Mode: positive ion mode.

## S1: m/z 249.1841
{249.1843, 100.0}[C16H25O2+ precursor]  {193.1217, 33.5}[C12H17O2+ loss of C4H8]
{57.0701, 20.7}[C4H9+ loss of C12H16O2]  {203.0479, 15.9}
{55.9344, 12.0}  {84.9595, 11.7}
{95.0853, 11.3}[C7H11+ loss of C9H14O2]  {100.0212, 9.0}
{93.0696, 8.6}[C7H9+ loss of C9H16O2]  {231.1401, 8.2}
{81.0696, 8.2}[C6H9+ loss of C10H16O2]  {137.0591, 8.2}[C8H9O2+ loss of C8H16]
{91.0540, 7.7}[C7H7+ loss of C9H18O2]  {67.0540, 7.7}[C5H7+ loss of C11H18O2]
{109.1008, 7.4}[C8H13+ loss of C8H12O2]  {146.9606, 4.4}
{69.0697, 4.2}[C5H9+ loss of C11H16O2]  {119.0855, 4.0}[C9H11+ loss of C7H14O2]
{194.9432, 4.0}  {72.0804, 4.0}
{105.0697, 3.7}[C8H9+ loss of C8H16O2]  {207.9768, 3.7}
Result: Ion formula C16H25O2+; adduct and structure open. tR 6.6 min.

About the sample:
Organism or sample type: Mus musculus
Acquired on: Q Exactive
Sample metadata: method: C8 reverse phase, positive ESI, Q Exactive Plus, ddMS2; stomach position: middle; health: uninfected; time: 12 days; material: stomach tissue
Data set: Mice GIMap Stomach Positive
